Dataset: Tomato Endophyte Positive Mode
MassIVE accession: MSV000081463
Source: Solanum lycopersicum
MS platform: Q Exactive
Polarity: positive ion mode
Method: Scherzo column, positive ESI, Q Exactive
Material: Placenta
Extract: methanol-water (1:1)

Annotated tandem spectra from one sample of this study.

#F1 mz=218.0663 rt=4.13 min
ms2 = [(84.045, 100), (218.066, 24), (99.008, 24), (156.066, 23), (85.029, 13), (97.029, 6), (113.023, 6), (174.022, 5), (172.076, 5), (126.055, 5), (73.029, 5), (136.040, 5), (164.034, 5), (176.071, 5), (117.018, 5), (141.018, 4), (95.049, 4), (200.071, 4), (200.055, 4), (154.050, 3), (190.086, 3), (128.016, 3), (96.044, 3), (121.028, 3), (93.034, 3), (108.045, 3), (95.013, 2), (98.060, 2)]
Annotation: The ion is C8H12NO6+.
Peak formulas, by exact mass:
- 73.029 C3H5O2+ (C5H7NO4 lost)
- 84.045 C4H6NO+ (C4H6O5 lost)
- 85.029 C4H5O2+ (C4H7NO4 lost)
- 97.029 C5H5O2+ (C3H7NO4 lost)
- 99.008 C4H3O3+ (C4H9NO3 lost)
- 113.023 C5H5O3+ (C3H7NO3 lost)
- 117.018 C4H5O4+ (C4H7NO2 lost)
- 126.055 C6H8NO2+ (C2H4O4 lost)
- 136.040 C7H6NO2+ (CH6O4 lost)
- 141.018 C6H5O4+ (C2H7NO2 lost)
- 156.066 C7H10NO3+ (CH2O3 lost)
- 164.034 C8H6NO3+ (3 H2O lost)
- 218.066 precursor
Chance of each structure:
- CC1=NC2C(O1)OC(C(=O)O)C(O)C2O as [M+H]+ (0.09)
- C#CNC1OC(C(=O)O)C(O)C(O)C1O as [M+H]+ (in silico) (0.06)
- N-acetyl-3,4,5,6-tetrahydroxyoxane-2-carboxamide, CC(=O)NC(=O)C1OC(O)C(O)C(O)C1O as [M+H-H2O]+ (0.03)
- other (0.82)

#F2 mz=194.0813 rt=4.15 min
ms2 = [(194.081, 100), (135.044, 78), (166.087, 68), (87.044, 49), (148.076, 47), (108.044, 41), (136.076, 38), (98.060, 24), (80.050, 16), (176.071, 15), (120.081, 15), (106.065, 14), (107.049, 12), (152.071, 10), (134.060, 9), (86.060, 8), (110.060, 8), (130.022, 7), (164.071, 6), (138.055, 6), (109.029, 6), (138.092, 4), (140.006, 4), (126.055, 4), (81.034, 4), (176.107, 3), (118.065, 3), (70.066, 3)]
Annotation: The ion is C10H12NO3+.
Peak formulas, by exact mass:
- 80.050 C5H6N+ (C5H6O3 lost)
- 81.034 C5H5O+ (C5H7NO2 lost)
- 86.060 C4H8NO+ (C6H4O2 lost)
- 87.044 C4H7O2+ (C6H5NO lost)
- 98.060 C5H8NO+ (C5H4O2 lost)
- 106.065 C7H8N+ (C3H4O3 lost)
- 107.049 C7H7O+ (C3H5NO2 lost)
- 108.044 C6H6NO+ (C4H6O2 lost)
- 109.029 C6H5O2+ (C4H7NO lost)
- 110.060 C6H8NO+ (C4H4O2 lost)
- 120.081 C8H10N+ (C2H2O3 lost)
- 126.055 C6H8NO2+ (C4H4O lost)
- 134.060 C8H8NO+ (C2H4O2 lost)
- 135.044 C8H7O2+ (C2H5NO lost)
- 136.076 C8H10NO+ (C2H2O2 lost)
- 138.055 C7H8NO2+ (C3H4O lost)
- 138.092 C8H12NO+ (C2O2 lost)
- 148.076 C9H10NO+ (CH2O2 lost)
- 152.071 C8H10NO2+ (C2H2O lost)
- 164.071 C9H10NO2+ (CH2O lost)
- 166.087 C9H12NO2+ (CO lost)
- 176.071 C10H10NO2+ (H2O lost)
- 194.081 precursor

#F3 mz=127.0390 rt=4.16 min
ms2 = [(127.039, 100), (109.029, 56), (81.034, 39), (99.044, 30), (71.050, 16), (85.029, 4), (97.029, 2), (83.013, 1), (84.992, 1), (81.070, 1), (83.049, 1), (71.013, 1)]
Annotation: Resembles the [M+H]+ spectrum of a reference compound (Cc1cc(O)c(C)o1, m/z 113.0597); the precursor differs by +O -H2. Likely C6H6O3, observed as [M+H]+. Likely change: CH2 oxidized to a carbonyl. The link is tentative.
Peak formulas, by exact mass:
- 71.013 C3H3O2+ (C3H4O lost)
- 71.050 C4H7O+ (C2O2 lost)
- 81.034 C5H5O+ (CH2O2 lost)
- 83.013 C4H3O2+ (C2H4O lost)
- 84.992 C3HO3+ (C3H6 lost)
- 85.029 C4H5O2+ (C2H2O lost)
- 99.044 C5H7O2+ (CO lost)
- 109.029 C6H5O2+ (H2O lost)
- 127.039 precursor

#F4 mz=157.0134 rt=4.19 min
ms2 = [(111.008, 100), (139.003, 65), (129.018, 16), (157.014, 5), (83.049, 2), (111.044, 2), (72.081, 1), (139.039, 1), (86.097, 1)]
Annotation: The ion is C6H5O5+. May be an in-source fragment.
Peak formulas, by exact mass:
- 111.008 C5H3O3+ (CH2O2 lost)
- 129.018 C5H5O4+ (CO lost)
- 157.014 precursor

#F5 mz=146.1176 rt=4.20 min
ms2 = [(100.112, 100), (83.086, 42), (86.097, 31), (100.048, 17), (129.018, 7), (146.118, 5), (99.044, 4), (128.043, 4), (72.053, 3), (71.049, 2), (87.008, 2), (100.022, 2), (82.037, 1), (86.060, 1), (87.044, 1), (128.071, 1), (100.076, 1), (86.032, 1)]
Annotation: The ion is C7H16NO2+. Class: Carboxylic acids and derivatives.
Peak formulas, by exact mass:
- 83.086 C6H11+ (CH5NO2 lost)
- 86.097 C5H12N+ (C2H4O2 lost)
- 100.112 C6H14N+ (CH2O2 lost)
- 146.118 precursor

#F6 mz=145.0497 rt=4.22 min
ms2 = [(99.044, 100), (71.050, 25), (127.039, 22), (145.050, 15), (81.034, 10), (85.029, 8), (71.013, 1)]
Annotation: The ion is C6H9O4+.
Peak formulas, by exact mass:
- 71.050 C4H7O+ (C2H2O3 lost)
- 81.034 C5H5O+ (CH2O2 + H2O lost)
- 85.029 C4H5O2+ (C2H4O2 lost)
- 99.044 C5H7O2+ (CH2O2 lost)
- 127.039 C6H7O3+ (H2O lost)
- 145.050 precursor

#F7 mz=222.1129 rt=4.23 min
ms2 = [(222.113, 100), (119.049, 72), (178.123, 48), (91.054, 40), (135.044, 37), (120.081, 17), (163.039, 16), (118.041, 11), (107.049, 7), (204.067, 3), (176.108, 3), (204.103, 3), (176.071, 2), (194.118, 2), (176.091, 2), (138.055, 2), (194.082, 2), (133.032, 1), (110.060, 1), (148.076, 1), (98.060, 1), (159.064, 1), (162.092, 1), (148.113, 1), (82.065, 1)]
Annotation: The ion is C12H16NO3+.
Peak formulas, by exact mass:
- 91.054 C7H7+ (C5H9NO3 lost)
- 107.049 C7H7O+ (C5H9NO2 lost)
- 118.041 C8H6O+•
- 119.049 C8H7O+ (C4H9NO2 lost)
- 120.081 C8H10N+ (C4H6O3 lost)
- 135.044 C8H7O2+ (C4H9NO lost)
- 163.039 C9H7O3+ (C3H9N lost)
- 176.108 C11H14NO+ (CH2O2 lost)
- 178.123 C11H16NO+ (CO2 lost)
- 222.113 precursor

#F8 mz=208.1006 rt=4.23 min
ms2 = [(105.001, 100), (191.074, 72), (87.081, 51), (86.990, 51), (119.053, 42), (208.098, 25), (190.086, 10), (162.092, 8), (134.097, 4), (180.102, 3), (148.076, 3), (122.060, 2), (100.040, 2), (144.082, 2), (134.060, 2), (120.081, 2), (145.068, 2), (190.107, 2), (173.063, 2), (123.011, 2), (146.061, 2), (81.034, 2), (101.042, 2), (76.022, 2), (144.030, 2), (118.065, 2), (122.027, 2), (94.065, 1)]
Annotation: The ion is C8H18NO3S+. Class: Carboxylic acids and derivatives.
Peak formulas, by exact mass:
- 86.990 C3H3OS+ (C5H15NO2 lost)
- 87.081 C5H11O+ (C3H7NO2S lost)
- 105.001 C3H5O2S+ (C5H13NO lost)
- 119.053 C5H11OS+ (C3H7NO2 lost)
- 191.074 C8H15O3S+ (NH3 lost)

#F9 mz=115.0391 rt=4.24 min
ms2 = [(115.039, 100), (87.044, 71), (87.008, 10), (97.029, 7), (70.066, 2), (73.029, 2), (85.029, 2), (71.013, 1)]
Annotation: The ion is C5H7O3+.
Peak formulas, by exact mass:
- 87.008 C3H3O3+ (C2H4 lost)
- 87.044 C4H7O2+ (CO lost)
- 97.029 C5H5O2+ (H2O lost)
- 115.039 precursor

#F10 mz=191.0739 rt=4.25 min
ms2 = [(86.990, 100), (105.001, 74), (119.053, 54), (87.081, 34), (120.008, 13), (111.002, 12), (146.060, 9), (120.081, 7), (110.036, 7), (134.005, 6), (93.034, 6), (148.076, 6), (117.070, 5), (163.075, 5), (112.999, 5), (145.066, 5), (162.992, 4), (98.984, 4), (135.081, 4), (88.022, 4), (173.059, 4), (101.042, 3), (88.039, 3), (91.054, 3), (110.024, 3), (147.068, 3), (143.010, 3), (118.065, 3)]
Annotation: The ion is C8H15O3S+. Another ion of the same compound would help confirm this.
Peak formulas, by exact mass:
- 86.990 C3H3OS+ (C5H12O2 lost)
- 87.081 C5H11O+ (C3H4O2S lost)
- 93.034 C6H5O+ (C2H10O2S lost)
- 105.001 C3H5O2S+ (C5H10O lost)
- 119.053 C5H11OS+ (C3H4O2 lost)

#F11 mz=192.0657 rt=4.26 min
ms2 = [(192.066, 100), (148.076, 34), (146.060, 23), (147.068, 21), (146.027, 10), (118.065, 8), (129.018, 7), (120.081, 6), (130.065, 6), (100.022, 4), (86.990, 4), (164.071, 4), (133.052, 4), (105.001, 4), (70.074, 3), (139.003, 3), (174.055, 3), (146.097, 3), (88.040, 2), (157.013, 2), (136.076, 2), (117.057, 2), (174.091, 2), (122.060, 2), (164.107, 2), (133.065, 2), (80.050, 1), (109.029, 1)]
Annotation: The ion is C10H10NO3+.
Peak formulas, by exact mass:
- 80.050 C5H6N+ (C5H4O3 lost)
- 88.040 C3H6NO2+ (C7H4O lost)
- 109.029 C6H5O2+ (C4H5NO lost)
- 118.065 C8H8N+ (C2H2O3 lost)
- 120.081 C8H10N+ (C2O3 lost)
- 122.060 C7H8NO+ (C3H2O2 lost)
- 130.065 C9H8N+ (CH2O3 lost)
- 133.052 C8H7NO+•
- 133.065 C9H9O+ (CHNO2 lost)
- 136.076 C8H10NO+ (C2O2 lost)
- 146.060 C9H8NO+ (CH2O2 lost)
- 147.068 C9H9NO+•
- 148.076 C9H10NO+ (CO2 lost)
- 164.071 C9H10NO2+ (CO lost)
- 174.055 C10H8NO2+ (H2O lost)
- 192.066 precursor

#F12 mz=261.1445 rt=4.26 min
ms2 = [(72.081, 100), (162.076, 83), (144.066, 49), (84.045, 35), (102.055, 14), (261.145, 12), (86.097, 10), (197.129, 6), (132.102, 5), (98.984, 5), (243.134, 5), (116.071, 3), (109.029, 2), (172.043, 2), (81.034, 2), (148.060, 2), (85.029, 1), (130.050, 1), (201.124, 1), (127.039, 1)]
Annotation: Ion C11H21N2O5+, likely [M+H]+ of C11H20N2O5; structure open. Class: Carboxylic acids and derivatives.
Peak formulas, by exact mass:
- 72.081 C4H10N+ (C7H11NO5 lost)
- 84.045 C4H6NO+ (C7H15NO4 lost)
- 86.097 C5H12N+ (C6H9NO5 lost)
- 102.055 C4H8NO2+ (C7H13NO3 lost)
- 132.102 C6H14NO2+ (C5H7NO3 lost)
- 144.066 C6H10NO3+ (C5H11NO2 lost)
- 162.076 C6H12NO4+ (C5H9NO lost)
- 197.129 C10H17N2O2+ (CH2O2 + H2O lost)
- 243.134 C11H19N2O4+ (H2O lost)
- 261.145 precursor

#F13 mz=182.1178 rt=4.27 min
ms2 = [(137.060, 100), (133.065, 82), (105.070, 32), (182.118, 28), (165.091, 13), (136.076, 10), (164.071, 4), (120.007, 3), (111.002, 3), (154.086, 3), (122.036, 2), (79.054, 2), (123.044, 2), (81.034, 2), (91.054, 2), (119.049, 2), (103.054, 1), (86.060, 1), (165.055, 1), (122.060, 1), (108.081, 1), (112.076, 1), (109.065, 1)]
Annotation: Ion C10H16NO2+, likely [M+H]+ of C10H15NO2; structure open. Class: Phenols.
Peak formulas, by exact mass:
- 105.070 C8H9+ (C2H7NO2 lost)
- 133.065 C9H9O+ (CH7NO lost)
- 136.076 C8H10NO+ (C2H6O lost)
- 137.060 C8H9O2+ (C2H7N lost)
- 165.091 C10H13O2+ (NH3 lost)
- 182.118 precursor
Chance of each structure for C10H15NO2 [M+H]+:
- 4-(3-aminopropyl)-2-methoxyphenol, COc1cc(CCCN)ccc1O (in silico) (0.07)
- 4-Hydroxy-3-methoxyamphetamine, COc1cc(CC(C)N)ccc1O (0.03)
- other (0.90)

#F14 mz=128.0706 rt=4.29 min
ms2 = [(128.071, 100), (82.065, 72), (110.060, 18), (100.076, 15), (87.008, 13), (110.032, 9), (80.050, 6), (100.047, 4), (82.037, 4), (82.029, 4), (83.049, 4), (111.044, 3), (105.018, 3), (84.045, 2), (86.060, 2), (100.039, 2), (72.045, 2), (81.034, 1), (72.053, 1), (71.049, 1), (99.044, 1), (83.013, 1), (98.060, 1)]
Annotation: The ion is C6H10NO2+.
Peak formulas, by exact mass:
- 80.050 C5H6N+ (CH4O2 lost)
- 82.029 C4H4NO+ (C2H6O lost)
- 82.065 C5H8N+ (CH2O2 lost)
- 83.049 C5H7O+ (CH3NO lost)
- 100.076 C5H10NO+ (CO lost)
- 110.060 C6H8NO+ (H2O lost)
- 128.071 precursor

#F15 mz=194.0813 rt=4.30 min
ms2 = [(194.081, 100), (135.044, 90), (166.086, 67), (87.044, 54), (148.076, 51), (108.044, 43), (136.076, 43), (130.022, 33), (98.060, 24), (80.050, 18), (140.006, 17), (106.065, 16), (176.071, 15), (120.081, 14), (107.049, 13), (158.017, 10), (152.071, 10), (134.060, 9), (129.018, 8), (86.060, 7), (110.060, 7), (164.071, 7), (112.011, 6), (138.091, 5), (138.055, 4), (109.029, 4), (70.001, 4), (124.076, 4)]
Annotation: The ion is C10H12NO3+.
Peak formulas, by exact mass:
- 80.050 C5H6N+ (C5H6O3 lost)
- 86.060 C4H8NO+ (C6H4O2 lost)
- 87.044 C4H7O2+ (C6H5NO lost)
- 98.060 C5H8NO+ (C5H4O2 lost)
- 106.065 C7H8N+ (C3H4O3 lost)
- 107.049 C7H7O+ (C3H5NO2 lost)
- 108.044 C6H6NO+ (C4H6O2 lost)
- 109.029 C6H5O2+ (C4H7NO lost)
- 110.060 C6H8NO+ (C4H4O2 lost)
- 120.081 C8H10N+ (C2H2O3 lost)
- 124.076 C7H10NO+ (C3H2O2 lost)
- 134.060 C8H8NO+ (C2H4O2 lost)
- 135.044 C8H7O2+ (C2H5NO lost)
- 136.076 C8H10NO+ (C2H2O2 lost)
- 138.055 C7H8NO2+ (C3H4O lost)
- 138.091 C8H12NO+ (C2O2 lost)
- 148.076 C9H10NO+ (CH2O2 lost)
- 152.071 C8H10NO2+ (C2H2O lost)
- 164.071 C9H10NO2+ (CH2O lost)
- 166.086 C9H12NO2+ (CO lost)
- 176.071 C10H10NO2+ (H2O lost)
- 194.081 precursor

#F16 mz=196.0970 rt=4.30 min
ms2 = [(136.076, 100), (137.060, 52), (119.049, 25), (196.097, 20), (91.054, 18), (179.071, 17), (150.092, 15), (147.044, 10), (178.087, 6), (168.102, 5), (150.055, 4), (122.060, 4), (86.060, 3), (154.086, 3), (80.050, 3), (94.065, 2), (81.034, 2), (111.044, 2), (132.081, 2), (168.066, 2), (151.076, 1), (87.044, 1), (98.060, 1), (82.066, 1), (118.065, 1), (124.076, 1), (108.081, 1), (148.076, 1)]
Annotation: Level 2: Tyrosine methyl ester | C10H13NO3 | [M+H]+ | COC(=O)C(N)Cc1ccc(O)cc1. Class: Organic acids and derivatives / Carboxylic acids and derivatives.
Peak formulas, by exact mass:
- 91.054 C7H7+ benzyl/tropylium
- 108.081 C7H10N+ (C3H4O3 lost)
- 118.065 C8H8N+ (C2H6O3 lost)
- 119.049 C8H7O+ (C2H7NO2 lost)
- 136.076 C8H10NO+ tyrosine immonium
- 137.060 C8H9O2+ (C2H5NO lost)
- 147.044 C9H7O2+ (CH7NO lost)
- 151.076 C9H11O2+ (CH3NO lost)
- 179.071 C10H11O3+ (NH3 lost)
- 196.097 precursor

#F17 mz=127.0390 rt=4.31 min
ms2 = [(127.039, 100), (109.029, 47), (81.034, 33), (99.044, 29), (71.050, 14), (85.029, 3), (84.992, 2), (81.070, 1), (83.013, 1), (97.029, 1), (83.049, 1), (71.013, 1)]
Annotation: Level 3: related to the [M+H]+ ion of a known compound, Cc1cc(O)c(C)o1, with +O -H2 (+13.9793 Da). That gives C6H6O3 ([M+H]+). Likely change: CH2 oxidized to a carbonyl. Treat the relationship as a lead only.
Peak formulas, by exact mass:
- 71.013 C3H3O2+ (C3H4O lost)
- 71.050 C4H7O+ (C2O2 lost)
- 81.034 C5H5O+ (CH2O2 lost)
- 83.013 C4H3O2+ (C2H4O lost)
- 84.992 C3HO3+ (C3H6 lost)
- 85.029 C4H5O2+ (C2H2O lost)
- 99.044 C5H7O2+ (CO lost)
- 109.029 C6H5O2+ (H2O lost)
- 127.039 precursor

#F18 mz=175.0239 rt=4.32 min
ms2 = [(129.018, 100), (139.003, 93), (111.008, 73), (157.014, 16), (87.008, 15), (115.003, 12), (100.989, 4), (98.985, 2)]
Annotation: The ion is C6H7O6+. May be an in-source fragment.
Peak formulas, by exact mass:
- 87.008 C3H3O3+ (C3H4O3 lost)
- 111.008 C5H3O3+ (CH2O2 + H2O lost)
- 115.003 C4H3O4+ (C2H4O2 lost)
- 129.018 C5H5O4+ (CH2O2 lost)
- 157.014 C6H5O5+ (H2O lost)

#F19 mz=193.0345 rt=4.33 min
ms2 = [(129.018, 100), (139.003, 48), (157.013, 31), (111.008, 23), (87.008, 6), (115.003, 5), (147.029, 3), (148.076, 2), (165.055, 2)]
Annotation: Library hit: Citric acid; C6H8O7; [M+H]+; O=C(O)CC(O)(CC(=O)O)C(=O)O. Compound class: Organic acids and derivatives > Carboxylic acids and derivatives.
Peak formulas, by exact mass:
- 87.008 C3H3O3+ (C3H6O4 lost)
- 111.008 C5H3O3+ (CH6O4 lost)
- 115.003 C4H3O4+ (C2H6O3 lost)
- 129.018 C5H5O4+ (CH2O2 + H2O lost)
- 147.029 C5H7O5+ (CH2O2 lost)
- 157.013 C6H5O5+ (2 H2O lost)

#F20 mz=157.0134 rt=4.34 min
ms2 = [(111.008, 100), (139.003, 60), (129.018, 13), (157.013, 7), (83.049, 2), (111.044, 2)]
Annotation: The ion is C6H5O5+. May be an in-source fragment.
Peak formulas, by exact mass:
- 111.008 C5H3O3+ (CH2O2 lost)
- 129.018 C5H5O4+ (CO lost)
- 157.013 precursor

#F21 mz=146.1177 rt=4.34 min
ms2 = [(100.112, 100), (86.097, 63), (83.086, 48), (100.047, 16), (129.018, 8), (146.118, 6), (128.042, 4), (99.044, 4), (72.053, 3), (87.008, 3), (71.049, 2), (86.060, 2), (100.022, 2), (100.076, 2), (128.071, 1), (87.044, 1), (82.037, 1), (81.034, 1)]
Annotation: The ion is C7H16NO2+. Class: Carboxylic acids and derivatives.
Peak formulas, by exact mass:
- 83.086 C6H11+ (CH5NO2 lost)
- 86.097 C5H12N+ (C2H4O2 lost)
- 100.112 C6H14N+ (CH2O2 lost)
- 146.118 precursor

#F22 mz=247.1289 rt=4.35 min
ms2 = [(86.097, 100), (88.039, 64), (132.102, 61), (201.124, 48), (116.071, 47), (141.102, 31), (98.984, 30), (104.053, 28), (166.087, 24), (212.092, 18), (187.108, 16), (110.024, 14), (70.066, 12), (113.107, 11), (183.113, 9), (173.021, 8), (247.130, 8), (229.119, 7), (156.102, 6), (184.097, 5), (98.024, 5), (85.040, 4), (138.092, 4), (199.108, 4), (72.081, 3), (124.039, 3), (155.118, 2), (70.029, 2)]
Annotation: Formula C10H18N2O5, ion [M+H]+. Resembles aspartylleucine (CC(C)CC(NC(=O)C(N)CC(=O)O)C(=O)O) but not peak for peak; possibly an isomer. Compound class: Carboxylic acids and derivatives.
Peak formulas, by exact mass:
- 70.029 C3H4NO+ (C7H15NO4 lost)
- 70.066 C4H8N+ (C6H11NO5 lost)
- 72.081 C4H10N+ (C6H9NO5 lost)
- 85.040 C3H5N2O+ (C7H14O4 lost)
- 86.097 C5H12N+ (C5H7NO5 lost)
- 88.039 C3H6NO2+ (C7H13NO3 lost)
- 98.024 C4H4NO2+ (C6H15NO3 lost)
- 110.024 C5H4NO2+ (C5H15NO3 lost)
- 113.107 C6H13N2+ (C4H6O5 lost)
- 116.071 C5H10NO2+ (C5H9NO3 lost)
- 124.039 C6H6NO2+ (C4H13NO3 lost)
- 132.102 C6H14NO2+ (C4H5NO3 lost)
- 141.102 C7H13N2O+ (C3H6O4 lost)
- 155.118 C8H15N2O+ (C2H4O4 lost)
- 156.102 C8H14NO2+ (C2H5NO3 lost)
- 166.087 C9H12NO2+ (CH7NO3 lost)
- 183.113 C9H15N2O2+ (CH2O2 + H2O lost)
- 184.097 C9H14NO3+ (CH5NO2 lost)
- 187.108 C8H15N2O3+ (C2H4O2 lost)
- 201.124 C9H17N2O3+ (CH2O2 lost)
- 212.092 C10H14NO4+ (H2O + NH3 lost)
- 229.119 C10H17N2O4+ (H2O lost)
- 247.130 precursor
